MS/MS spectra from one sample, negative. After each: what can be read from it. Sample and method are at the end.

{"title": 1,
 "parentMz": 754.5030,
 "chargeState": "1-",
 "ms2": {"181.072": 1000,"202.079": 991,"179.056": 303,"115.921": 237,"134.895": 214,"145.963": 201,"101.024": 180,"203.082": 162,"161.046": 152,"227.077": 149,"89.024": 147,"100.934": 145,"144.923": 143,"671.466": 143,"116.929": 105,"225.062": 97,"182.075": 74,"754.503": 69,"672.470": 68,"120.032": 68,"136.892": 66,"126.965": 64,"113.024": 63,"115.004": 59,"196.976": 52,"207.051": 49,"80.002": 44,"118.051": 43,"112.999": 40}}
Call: The ion is C41H73NO9P-. This ion alone may not settle the call. Confidence 0.91.
Peak formulas, by exact mass: m/z 89.024 C3H5O3- | m/z 101.024 C4H5O3- | m/z 113.024 C5H5O3- | m/z 115.004 C4H3O4- | m/z 118.051 C4H8NO3- | m/z 161.046 C6H9O5- | m/z 179.056 C6H11O6- | m/z 181.072 C6H13O6- | m/z 671.466 C37H68O8P- | m/z 754.503 C41H73NO9P- precursor

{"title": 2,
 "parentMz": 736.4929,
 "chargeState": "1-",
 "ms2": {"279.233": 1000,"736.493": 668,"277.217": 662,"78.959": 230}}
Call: C41H71NO8P-; most likely C41H72NO8P as [M-H]-. No structure assigned. Likely class: Glycerophospholipids. Confidence 0.97.
Candidates for C41H72NO8P [M-H]-, with the chance of each: CCC=CCC=CCC=CCCCCCCCC(=O)OCC(O)COP(=O)(O)OCCNC(=O)CCCCCCCC=CCC=CCCCCC: 0.29 | something else: 0.71
Peak formulas, by exact mass: m/z 78.959 O3P- | m/z 277.217 C18H29O2- | m/z 279.233 C18H31O2- | m/z 736.493 C41H71NO8P- precursor

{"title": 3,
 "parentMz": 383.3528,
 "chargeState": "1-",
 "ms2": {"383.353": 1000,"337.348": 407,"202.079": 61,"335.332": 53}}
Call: The ion is C24H47O3-. Likely class: Fatty Acyls. Confidence 0.99.
Peak formulas, by exact mass: m/z 335.332 C23H43O- | m/z 337.348 C23H45O- | m/z 383.353 C24H47O3- precursor

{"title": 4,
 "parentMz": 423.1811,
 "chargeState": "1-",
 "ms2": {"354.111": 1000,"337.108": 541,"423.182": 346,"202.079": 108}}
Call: C25H27O6-; most likely C25H28O6 as [M-H]-. No structure assigned. Confidence 0.96.
Peak formulas, by exact mass: m/z 337.108 C20H17O5- | m/z 354.111 C20H18O6-• | m/z 423.182 C25H27O6- precursor

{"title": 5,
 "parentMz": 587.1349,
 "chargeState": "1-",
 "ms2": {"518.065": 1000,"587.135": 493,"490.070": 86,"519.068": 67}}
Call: C35H23O9-; most likely C35H24O9 as [M-H]-. No structure assigned. Confidence 0.94.

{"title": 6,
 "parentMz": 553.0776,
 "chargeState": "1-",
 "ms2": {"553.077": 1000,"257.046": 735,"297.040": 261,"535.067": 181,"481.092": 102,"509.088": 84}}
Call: C30H17O11-; most likely C30H18O11 as [M-H]-. No structure assigned. Confidence 0.99.
Peak formulas, by exact mass: m/z 257.046 C14H9O5- | m/z 297.040 C16H9O6- | m/z 481.092 C28H17O8- | m/z 509.088 C29H17O9- | m/z 553.077 C30H17O11- precursor

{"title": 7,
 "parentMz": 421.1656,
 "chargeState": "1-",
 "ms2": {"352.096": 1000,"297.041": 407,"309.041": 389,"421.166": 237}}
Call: C25H25O6-; most likely C25H26O6 as [M-H]-. No structure assigned. Confidence 1.00.
Peak formulas, by exact mass: m/z 297.041 C16H9O6- | m/z 309.041 C17H9O6- | m/z 352.096 C20H16O6-• | m/z 421.166 C25H25O6- precursor

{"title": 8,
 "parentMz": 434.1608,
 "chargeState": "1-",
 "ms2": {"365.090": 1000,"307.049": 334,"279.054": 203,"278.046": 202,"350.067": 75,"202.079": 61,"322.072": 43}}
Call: Best ion formula, uncertain: C25H24NO6-. Confidence 0.70.
Peak formulas, by exact mass: m/z 279.054 C16H9NO4-• | m/z 307.049 C17H9NO5-• | m/z 322.072 C18H12NO5- | m/z 350.067 C19H12NO6- | m/z 365.090 C20H15NO6-•

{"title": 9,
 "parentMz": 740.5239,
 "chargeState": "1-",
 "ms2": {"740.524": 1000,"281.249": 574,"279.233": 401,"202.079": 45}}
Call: C41H75NO8P-; most likely C41H76NO8P as [M-H]-. No structure assigned. Likely class: Glycerophospholipids. Confidence 0.98.
Peak formulas, by exact mass: m/z 279.233 C18H31O2- | m/z 281.249 C18H33O2- | m/z 740.524 C41H75NO8P- precursor

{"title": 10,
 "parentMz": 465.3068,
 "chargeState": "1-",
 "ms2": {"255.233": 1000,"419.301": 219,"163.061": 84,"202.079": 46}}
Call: The ion is C23H45O9-. Likely class: Fatty Acyls. Confidence 0.99.
Peak formulas, by exact mass: m/z 163.061 C6H11O5- | m/z 255.233 C16H31O2- | m/z 419.301 C22H43O7-

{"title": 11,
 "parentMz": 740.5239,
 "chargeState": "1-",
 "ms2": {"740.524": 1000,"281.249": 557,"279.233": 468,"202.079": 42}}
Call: C41H75NO8P-; most likely C41H76NO8P as [M-H]-. No structure assigned. Likely class: Glycerophospholipids. Confidence 0.98.
Peak formulas, by exact mass: m/z 279.233 C18H31O2- | m/z 281.249 C18H33O2- | m/z 740.524 C41H75NO8P- precursor

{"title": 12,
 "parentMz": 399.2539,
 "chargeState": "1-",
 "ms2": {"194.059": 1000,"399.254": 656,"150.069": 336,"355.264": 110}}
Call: The ion is C25H35O4-. Likely class: Prenol lipids. Confidence 0.99.
Peak formulas, by exact mass: m/z 150.069 C9H10O2-• | m/z 194.059 C10H10O4-• | m/z 355.264 C24H35O2- | m/z 399.254 C25H35O4- precursor

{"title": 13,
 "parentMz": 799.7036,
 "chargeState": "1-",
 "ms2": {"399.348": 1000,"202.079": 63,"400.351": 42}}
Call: The ion is C48H95O8-. Likely class: Fatty Acyls. This ion alone may not settle the call. Confidence 0.91.
Peak formulas, by exact mass: m/z 399.348 C24H47O4-

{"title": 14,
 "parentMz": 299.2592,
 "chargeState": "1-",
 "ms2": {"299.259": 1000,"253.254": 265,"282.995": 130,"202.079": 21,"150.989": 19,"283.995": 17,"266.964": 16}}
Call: The ion is C18H35O3-. Likely class: Fatty Acyls. Confidence 1.00.
Peak formulas, by exact mass: m/z 253.254 C17H33O- | m/z 299.259 C18H35O3- precursor

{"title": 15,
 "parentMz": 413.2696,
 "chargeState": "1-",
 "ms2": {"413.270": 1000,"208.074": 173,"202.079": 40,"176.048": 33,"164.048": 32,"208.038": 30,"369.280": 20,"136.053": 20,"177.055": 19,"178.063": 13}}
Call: The ion is C26H37O4-. Likely class: Prenol lipids. Confidence 0.95.
Peak formulas, by exact mass: m/z 136.053 C8H8O2-• | m/z 164.048 C9H8O3-• | m/z 176.048 C10H8O3-• | m/z 177.055 C10H9O3- | m/z 208.074 C11H12O4-• | m/z 369.280 C25H37O2- | m/z 413.270 C26H37O4- precursor

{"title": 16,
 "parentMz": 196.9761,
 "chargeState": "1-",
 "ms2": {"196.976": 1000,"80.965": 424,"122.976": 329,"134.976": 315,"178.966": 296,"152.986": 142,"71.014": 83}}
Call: C4H5O7S-; most likely C4H6O7S as [M-H]-. No structure assigned. Confidence 1.00.
Candidates for C4H6O7S [M-H]-, with the chance of each: Sulfosuccinic acid, O=C(O)CC(C(=O)O)S(=O)(=O)O: 0.07 | O=C(O)C(=O)C(O)CS(=O)(=O)O (in silico): 0.06 | something else: 0.87
Peak formulas, by exact mass: m/z 71.014 C3H3O2- | m/z 80.965 HO3S- | m/z 122.976 C2H3O4S- | m/z 134.976 C3H3O4S- | m/z 152.986 C3H5O5S- | m/z 178.966 C4H3O6S- | m/z 196.976 C4H5O7S- precursor

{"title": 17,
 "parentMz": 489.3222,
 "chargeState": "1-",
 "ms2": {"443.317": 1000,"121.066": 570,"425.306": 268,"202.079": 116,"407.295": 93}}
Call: The ion is C29H45O6-. Likely class: Prenol lipids. Confidence 1.00.
Peak formulas, by exact mass: m/z 121.066 C8H9O- | m/z 407.295 C28H39O2- | m/z 425.306 C28H41O3- | m/z 443.317 C28H43O4-

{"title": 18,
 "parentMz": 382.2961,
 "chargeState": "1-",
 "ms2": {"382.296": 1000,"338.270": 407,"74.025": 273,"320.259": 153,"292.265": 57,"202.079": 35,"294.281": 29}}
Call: The ion is C22H40NO4-. Likely class: Carboxylic acids and derivatives. Confidence 1.00.
Peak formulas, by exact mass: m/z 74.025 C2H4NO2- | m/z 292.265 C19H34NO- | m/z 294.281 C19H36NO- | m/z 320.259 C20H34NO2- | m/z 338.270 C20H36NO3- | m/z 382.296 C22H40NO4- precursor
